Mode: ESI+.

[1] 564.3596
133.0855:100% (C6H13O3+),547.3323:98% (C24H51O13+ (NH3 lost)),89.0599:74% (C4H9O2+),177.1123:58% (C8H17O4+),564.3587:44% (C24H54NO13+ precursor),221.1385:19% (C10H21O5+),548.3378:18%,87.0436:12% (C4H7O2+),503.3021:9%,90.0625:6%,175.0975:6% (C8H15O4+),131.0691:6%,265.1702:6%,397.2348:6%,309.1859:6%,371.2261:5%,327.1980:5%,353.2165:4%,103.0390:4%,549.3363:4%,441.2665:4%,178.1144:4%,283.1765:4%,459.2783:4%,415.2580:3%,134.0899:3%,529.3108:3%,107.0690:3%,191.0898:2%,504.3130:2%,132.0744:2%
Interpretation: C24H50O13, [M+NH4]+: dodecaethylene glycol or an isomer (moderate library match). OCCOCCOCCOCCOCCOCCOCCOCCOCCOCCOCCOCCO. RT 2.6 min.

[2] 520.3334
503.3072:100% (C22H47O12+ (NH3 lost)),133.0860:99% (C6H13O3+),89.0595:81% (C4H9O2+),177.1123:58% (C8H17O4+),520.3331:25% (C22H50NO12+ precursor),221.1392:19% (C10H21O5+),504.3079:12%,265.1654:7%,175.0971:7% (C8H15O4+),459.2817:6%,309.1914:6%,283.1758:6%,415.2541:5%,87.0441:5% (C4H7O2+),131.0708:5% (C6H11O3+),134.0899:5%,178.1158:4%,371.2271:4%,327.2020:4%,353.2172:4%,505.3126:3%,239.1503:3%,397.2422:3%,103.0382:2%,90.0630:2%,107.0694:2%
Interpretation: Formula C22H46O12, ion [M+NH4]+. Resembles undecaethylene glycol (OCCOCCOCCOCCOCCOCCOCCOCCOCCOCCOCCO) but not peak for peak; possibly an isomer. RT 2.6 min.

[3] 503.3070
89.0593:100% (C4H9O2+ (*CCOCCO)),133.0860:93% (C6H13O3+ (*CCOCCOCCO)),177.1122:40% (C8H17O4+ (*CCOCCOCCOCCO)),503.3050:13% (C22H47O12+ precursor),221.1374:9% (C10H21O5+ (*CCOCCOCCOCCOCCO)),87.0437:8% (C4H7O2+),134.0901:7%,131.0707:6% (C6H11O3+),90.0629:4%,283.1773:3% (C12H27O7+ (*OCCOCCOCCOCCOCCOCCO)),107.0698:3% (C4H11O3+ (*OCCOCCO)),265.1646:3% (C12H25O6+ (*CCOCCOCCOCCOCCOCCO)),178.1159:3%,175.0972:3% (C8H15O4+),459.2820:3% (C20H43O11+ (C2H4O lost)),415.2561:2%
Interpretation: Neutral formula C22H46O12 ([M+H]+); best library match undecaethylene glycol, SMILES OCCOCCOCCOCCOCCOCCOCCOCCOCCOCCOCCO. Co-elutes with scan 2, which gives this ion as a fragment: possibly formed in the source. RT 2.6 min.

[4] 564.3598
133.0861:100% (C6H13O3+),547.3326:91% (C24H51O13+ (NH3 lost)),89.0594:72% (C4H9O2+),177.1126:54% (C8H17O4+),564.3594:37% (C24H54NO13+ precursor),221.1384:21% (C10H21O5+),548.3355:18%,503.3074:12% (C22H47O12+ (C2H7NO lost)),87.0441:8% (C4H7O2+),283.1761:8%,265.1661:7% (C12H25O6+),327.2029:7%,371.2240:5%,459.2846:5%,131.0704:5% (C6H11O3+),175.0968:4% (C8H15O4+),549.3384:4%,309.1903:4% (C14H29O7+),239.1478:4%,134.0904:4%,107.0701:4%,103.0382:4%,353.2175:4%,504.3116:3%,415.2609:3%,441.2691:3%,90.0622:3%,397.2495:3%,529.3264:2%,561.2516:2%
Interpretation: Tentative: dodecaethylene glycol (C24H50O13, [M+NH4]+), OCCOCCOCCOCCOCCOCCOCCOCCOCCOCCOCCOCCO, or a close isomer. RT 2.6 min.

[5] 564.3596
133.0863:100% (C6H13O3+),547.3331:100% (C24H51O13+ (NH3 lost)),89.0593:86% (C4H9O2+),177.1126:61% (C8H17O4+),564.3587:45% (C24H54NO13+ precursor),548.3366:22%,221.1380:19% (C10H21O5+),134.0896:8%,87.0441:7% (C4H7O2+),131.0707:7% (C6H11O3+),503.3051:7% (C22H47O12+ (C2H7NO lost)),265.1647:7% (C12H25O6+),459.2777:7%,309.1919:6% (C14H29O7+),353.2152:6%,175.0965:6% (C8H15O4+),327.2002:5%,549.3391:4%,371.2306:4%,90.0636:4%,178.1170:3%,283.1746:3%,107.0702:3%,415.2549:3%,219.1215:3%,239.1480:3%,222.1429:2%,397.2429:2%,504.3084:2%
Interpretation: C24H50O13, [M+NH4]+: dodecaethylene glycol or an isomer (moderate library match). OCCOCCOCCOCCOCCOCCOCCOCCOCCOCCOCCOCCO. RT 2.6 min.

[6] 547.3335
133.0855:100% (C6H13O3+),89.0594:88% (C4H9O2+),177.1120:46% (C8H17O4+),547.3333:15% (C24H51O13+ precursor),87.0444:14% (C4H7O2+),221.1386:9% (C10H21O5+),175.0978:5% (C8H15O4+),503.3097:5% (C22H47O12+ (C2H4O lost)),131.0704:5% (C6H11O3+),134.0871:5%,265.1606:4% (C19H21O+),90.0625:4%,107.0699:3%,371.2298:3%,178.1184:3%,283.1694:3%,239.1441:3%,309.1921:2%,219.1250:2%
Interpretation: Composition C24H51O13+; not identified further. Confidence 0.99. RT 2.7 min.

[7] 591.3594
133.0861:100% (C6H13O3+ (*CCOCCOCCO)),89.0595:85% (C4H9O2+ (*CCOCCO)),177.1122:54% (C8H17O4+ (*CCOCCOCCOCCO)),591.3608:16% (C26H55O14+ precursor),221.1386:11% (C10H21O5+ (*CCOCCOCCOCCOCCO)),87.0444:8% (C4H7O2+),131.0701:7% (C6H11O3+),134.0891:7%,265.1646:5% (C12H25O6+ (*CCOCCOCCOCCOCCOCCO)),175.0965:4% (C8H15O4+),90.0637:4%,107.0698:3%,283.1739:3%,371.2314:3%,178.1146:3%,117.0913:3% (C6H13O2+),309.1920:2%,353.2178:2%,219.1241:2%,503.3134:2%,547.3299:2%
Interpretation: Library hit: HO-PEG13-OH; C26H54O14; [M+H]+; OCCOCCOCCOCCOCCOCCOCCOCCOCCOCCOCCOCCOCCO. RT 2.7 min.

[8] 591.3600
133.0866:100% (C6H13O3+),89.0597:83% (C4H9O2+),177.1126:65% (C8H17O4+),591.3581:17% (C26H55O14+ precursor),87.0431:15% (C4H7O2+),221.1410:15%,131.0713:8% (C6H11O3+),134.0908:6%,309.1879:5%,327.2071:5%,117.0923:5%,175.0959:4% (C8H15O4+),265.1630:4%,90.0613:4%,107.0672:3%,283.1797:3%,415.2486:3%,239.1537:3%,195.1196:2%,219.1245:2%,217.0831:2%,91.0751:2%,223.1601:2%
Interpretation: [M+H]+ of C26H54O14. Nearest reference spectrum HO-PEG13-OH, OCCOCCOCCOCCOCCOCCOCCOCCOCCOCCOCCOCCOCCO; the fit is partial, so an isomer is as likely. RT 2.7 min.

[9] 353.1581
353.1571:100% (C16H26NaO7+ precursor),235.1321:35%,293.1367:33% (C14H22NaO5+ (C2H4O2 lost)),294.1428:10%,151.1106:9%,175.1119:8% (C12H15O+ (C4H11NaO6 lost)),211.1334:6% (C12H19O3+ (C4H7NaO4 lost)),233.1116:5%,173.0910:5%,93.0694:4% (C7H9+),133.1018:3% (C10H13+),351.1374:3%,102.0924:2%,129.0672:2%,147.0782:2% (C8H12NaO+),109.1031:2%,117.0695:2% (C9H9+),147.1169:2% (C11H15+),213.0449:2%,193.1239:2%,234.1774:1%,268.0566:1%,194.0807:1%,217.0543:1%,142.0768:1%,340.0070:1%,317.1568:1%,130.0716:1%,160.0896:1%,305.0778:1%,83.0494:1%,123.1190:1%,213.0138:1%,207.0306:1%,171.0129:1%,295.1488:1%
Interpretation: Ion C16H26NaO7+, likely [M+Na]+ of C16H26O7; structure open. Confidence 0.95. RT 3.3 min.

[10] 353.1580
353.1579:100% (C16H26NaO7+ precursor),293.1368:31% (C14H22NaO5+ (C2H4O2 lost)),235.1344:15% (C14H19O3+ (C2H7NaO4 lost)),151.1130:9% (C10H15O+),93.0695:7% (C7H9+),233.1148:5% (C12H18NaO3+ (C4H8O4 lost)),294.1365:4%,175.1115:3% (C12H15O+ (C4H11NaO6 lost)),211.1334:2% (C12H19O3+ (C4H7NaO4 lost)),133.1012:2% (C10H13+),95.0481:2%,173.0959:2% (C12H13O+ (C4H13NaO6 lost)),81.0711:2%,234.1184:2%,131.0857:2% (C10H11+),109.1036:1%,83.0099:1%,152.1185:1%,295.1479:1%,212.1365:1%,105.0698:1%,351.1377:1%,157.1050:1%,147.0833:1%,121.1005:1%,201.1028:1%,87.0442:1%,91.0521:1%,117.0628:1%,334.1995:1%,351.2171:1%,107.0905:1%,162.1323:1%,185.0255:1%,291.1161:1%,197.1040:1%
Interpretation: Ion C16H26NaO7+, likely [M+Na]+ of C16H26O7; structure open. Confidence 0.98. RT 3.3 min.

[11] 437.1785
437.1781:100% (C20H30NaO9+ precursor),377.1572:61% (C18H26NaO7+ (C2H4O2 lost)),379.1743:22%,235.1344:21% (C14H19O3+),175.1118:11% (C12H15O+),378.1619:11%,317.1391:9% (C18H21O5+ (C2H9NaO4 lost)),119.0829:7%,98.9827:6%,117.0690:5% (C9H9+),295.1535:5%,297.1772:4%,237.1504:4% (C14H21O3+),131.0807:4%,177.1255:4% (C10H18NaO+),319.1453:3%,236.1431:3%,91.0541:3% (C7H7+),89.0594:2%,124.0782:2%,129.0689:2%,121.0637:2%,159.1162:2%,135.0850:2%,81.0719:2%,147.1165:2%,239.1242:2%,361.1939:2%,135.1167:2%,239.1578:2%,120.0904:2%,357.2369:2%,281.1329:1%,298.1741:1%,426.1859:1%,142.0801:1%
Interpretation: Ion C20H30NaO9+, likely [M+Na]+ of C20H30O9; structure open. Confidence 0.94. RT 3.3 min.
Structure candidates for C20H30O9 [M+Na]+, most likely first: 11% C=C(CCOC(C)=O)CC1CC(OC(C)=O)C(OC(C)=O)C(CCOC(C)=O)O1; 9% CC(=O)OC(C)CC(CC(CC1CC2CC(CC(=O)O2)O1)OC(C)=O)OC(C)=O (in silico); 5% CC(=O)OC(C)CC(CC(CC1CC(OC(C)=O)C=CO1)OC(C)=O)OC(C)=O (in silico); 4% C=CC(CC(COC(C)=O)OC(C)=O)OC(C=C)CC(COC(C)=O)OC(C)=O; 71% something else

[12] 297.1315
297.1321:100% (C13H22NaO6+ precursor),237.1103:17% (C11H18NaO4+ (C2H4O2 lost)),95.0859:14% (C7H11+),295.1519:13%,155.1064:6% (C9H15O2+ (C4H7NaO4 lost)),235.1323:6% (C12H20NaO3+ (CH2O3 lost)),215.1259:5% (C9H20NaO4+ (C4H2O2 lost)),119.0923:2%,177.0905:2% (C11H13O2+ (C2H9NaO4 lost)),238.1104:2%,166.0923:1%,120.0802:1%,115.0109:1%,137.0935:1% (C7H14NaO+ (C6H8O5 lost)),236.1352:1%,266.1296:1%,95.0536:1%,209.0665:1%,139.0787:1%,91.0322:1%,178.1269:1%,202.1152:1%,215.1645:1%,295.2454:1%,126.0908:1%,145.0507:1% (C6H9O4+ (C7H13NaO2 lost)),229.0086:1%,96.0915:1%,128.0668:1%,173.1167:1%,238.1444:1%,177.1139:1%,81.0695:1%,113.0945:1%,175.1131:1%,83.0826:1%
Interpretation: Ion C13H22NaO6+, likely [M+Na]+ of C13H22O6; structure open. Confidence 0.96. RT 3.4 min.
Structure candidates for C13H22O6 [M+Na]+, most likely first: 24% 2,2-bis(acetyloxymethyl)pentyl acetate, CCCC(COC(C)=O)(COC(C)=O)COC(C)=O; 4% CCCCC(OC(C)=O)C(COC(C)=O)OC(C)=O (in silico); 4% 4,7-diacetyloxyheptyl acetate, CC(=O)OCCCC(CCCOC(C)=O)OC(C)=O; 3% (3,5-diacetyloxy-2,4-dimethylpentyl) acetate, CC(=O)OCC(C)C(OC(C)=O)C(C)COC(C)=O; 65% something else

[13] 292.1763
95.0850:100% (C7H11+ (C6H15NO6 lost)),215.1276:70% (C11H19O4+ (C2H7NO2 lost)),155.1092:49%,96.0873:25%,153.1295:19%,91.0571:12%,93.0756:12%,135.1145:11%,137.1319:11% (C10H17+ (C3H9NO6 lost)),154.1328:10%,81.0721:10%,193.1421:9%,99.0371:9%,171.1289:9%,79.0540:8% (C6H7+),227.1946:8%,136.1204:8%,176.0429:8%,235.9980:8%,280.9256:7%,115.9620:7%,227.9610:7%,213.1519:7%,232.9228:6%,250.1524:6%,183.0304:6%,202.1129:6%,233.1114:6%,277.1432:6%,176.1420:5%,104.0422:5%,247.0842:4%,290.1396:4%
Interpretation: Ion C13H26NO6+, likely [M+NH4]+ of C13H22O6; structure open. Another ion of the same compound would help confirm this. Confidence 0.92. RT 3.4 min.

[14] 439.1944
439.1942:100% (C20H32NaO9+ precursor),379.1720:28% (C18H28NaO7+ (C2H4O2 lost)),177.1276:6% (C12H17O+),319.1533:5%,380.1733:4%,259.1322:3% (C14H20NaO3+ (C6H12O6 lost)),437.1768:3%,135.1174:3% (C10H15+),119.0841:3%,437.2325:2%,159.1153:2%,133.0998:2%,377.1638:1%,95.0491:1% (C6H7O+),199.1089:1% (C12H16NaO+),297.1739:1%,91.0554:1%,117.0699:1%,237.1450:1%,320.1624:1%,98.9854:1%,143.0840:1%,261.1053:1%,135.0830:1%,217.1209:1%,299.1855:1%,95.0850:1%,137.0956:1%,381.1810:1%,185.0334:1%,133.0787:1%,147.1154:1%,322.1919:1%,145.1006:1%,143.1108:1%
Interpretation: Ion C20H32NaO9+, likely [M+Na]+ of C20H32O9; structure open. Likely class: Carboxylic acids and derivatives. Confidence 0.97. RT 3.5 min.
Structure candidates for C20H32O9 [M+Na]+, most likely first: 8% CCCCC(OC(C)=O)C(OC(C)=O)C(OC(C)=O)C(CCCC=O)OC(C)=O; 7% CC(=O)OC(C)CC(CC(CC1CC(OC(C)=O)CCO1)OC(C)=O)OC(C)=O; 85% something else

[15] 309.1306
309.1310:100% (C14H22NaO6+ precursor),249.1103:28% (C12H18NaO4+ (C2H4O2 lost)),107.0849:22% (C8H11+),125.0961:19% (C8H13O+ (C6H9NaO5 lost)),227.1287:7% (C12H19O4+ (C2H3NaO2 lost)),291.1971:6%,307.1526:6%,163.1458:6%,250.1220:5%,219.1382:5%,216.7489:5%,146.0415:5%,290.2424:5%,275.2017:4%,217.0729:4%,250.1519:4%,102.0898:4%,157.1031:4%,307.1875:4%,215.0917:4% (C10H15O5+ (C4H7NaO lost)),258.9771:4%,151.0988:3%,171.1247:3%,189.0918:3% (C12H13O2+ (C2H9NaO4 lost)),268.1628:3%,165.0890:3% (C8H14NaO2+ (C6H8O4 lost)),135.1210:3%,230.7992:2%
Interpretation: Composition C14H22NaO6+; not identified further. Confidence 0.94. RT 3.5 min.

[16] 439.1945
439.1942:100% (C20H32NaO9+ precursor),379.1733:25% (C18H28NaO7+ (C2H4O2 lost)),319.1523:7%,177.1275:6% (C12H17O+),380.1768:5%,119.0851:3% (C9H11+),437.2369:3%,437.1726:2%,135.1184:2%,178.1311:2%,297.1703:2% (C16H25O5+ (C4H7NaO4 lost)),381.1889:2%,95.0497:2% (C6H7O+),237.1466:2% (C12H22NaO3+),259.1286:2%,93.0702:2% (C7H9+),131.0822:2%,79.0541:2% (C6H7+),379.1281:1%,199.1090:1% (C12H16NaO+),159.1169:1% (C12H15+),145.0995:1%,207.0575:1%,85.0661:1%,118.0731:1%,83.0470:1%,179.1360:1%,121.0645:1%,437.2849:1%,321.1754:1%,381.0913:1%,111.0804:1%,297.6980:1%,320.1543:1%,424.9377:1%,261.1465:1%
Interpretation: Ion C20H32NaO9+, likely [M+Na]+ of C20H32O9; structure open. Confidence 0.96. RT 3.5 min.
Structure candidates for C20H32O9 [M+Na]+, most likely first: 8% CCCCC(OC(C)=O)C(OC(C)=O)C(OC(C)=O)C(CCCC=O)OC(C)=O; 7% CC(=O)OC(C)CC(CC(CC1CC(OC(C)=O)CCO1)OC(C)=O)OC(C)=O; 85% something else

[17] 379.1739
379.1720:100% (C18H28NaO7+ precursor),319.1504:82% (C16H24NaO5+ (C2H4O2 lost)),121.1017:48% (C9H13+),237.1493:42% (C14H21O3+ (C4H7NaO4 lost)),177.1264:26% (C12H17O+),320.1579:18% (C16H25NaO5+•),259.1307:10% (C14H20NaO3+ (C4H8O4 lost)),301.1615:9%,238.1520:8%,79.0548:8% (C6H7+),93.0699:8% (C7H9+),241.1425:6%,178.1302:6%,321.1602:5%,135.1170:4% (C10H15+),105.0686:4%,302.1682:4%,122.1054:3%,181.1213:3%,119.0846:3%,107.0851:3%,159.1184:3%,356.1428:3%,357.2117:3%,377.2024:2%,149.1335:2%,131.0877:2%,95.0506:2%,91.0552:2%,139.0743:2%,260.1311:2%,114.9528:2%,133.0979:2%,94.0893:2%,135.0779:2%
Interpretation: Ion C18H28NaO7+, likely [M+Na]+ of C18H28O7; structure open. Likely class: Carboxylic acids and derivatives. Confidence 0.98. RT 3.6 min.

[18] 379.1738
379.1749:100% (C18H28NaO7+ precursor),121.1010:98% (C9H13+),319.1524:78% (C16H24NaO5+ (C2H4O2 lost)),237.1493:37% (C14H21O3+ (C4H7NaO4 lost)),301.1672:21%,320.1548:18%,93.0704:18% (C7H9+),241.1436:15% (C13H21O4+ (C5H7NaO3 lost)),79.0541:14% (C6H7+),177.1266:13% (C12H17O+),122.1039:12%,259.1369:11%,321.1671:10% (C16H26NaO5+ (C2H2O2 lost)),181.1233:7% (C11H17O2+ (C7H11NaO5 lost)),302.1707:7%,135.1179:7% (C10H15+),105.0447:6%,159.1172:6% (C12H15+),144.0945:5%,178.1329:5%,119.0860:4% (C9H11+),179.1433:4% (C12H19O+),95.0852:4%,279.1242:4%,238.1595:3%,95.0477:3%,261.1553:3%,91.0559:3%,239.1599:3%,196.1407:3%,260.1331:3%,240.1655:3%,199.1372:2%,201.0300:2%,242.1417:2%,263.1161:2%
Interpretation: Ion C18H28NaO7+, likely [M+Na]+ of C18H28O7; structure open. Likely class: Carboxylic acids and derivatives. Confidence 0.98. RT 3.6 min.

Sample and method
Organism: Homo sapiens
Acquired on: maXis
Study design: Human fecal swab extracts from a citizen-science cohort were profiled by untargeted LC-MS/MS to explore the stool metabolome. Samples were chosen to contrast antibiotic use history and the number of different plants eaten per week. Swab and solvent blanks were run alongside the samples.
Material: feces (swab extract)
Extract: 90% ethanol
Dataset: AMG 500 09202016
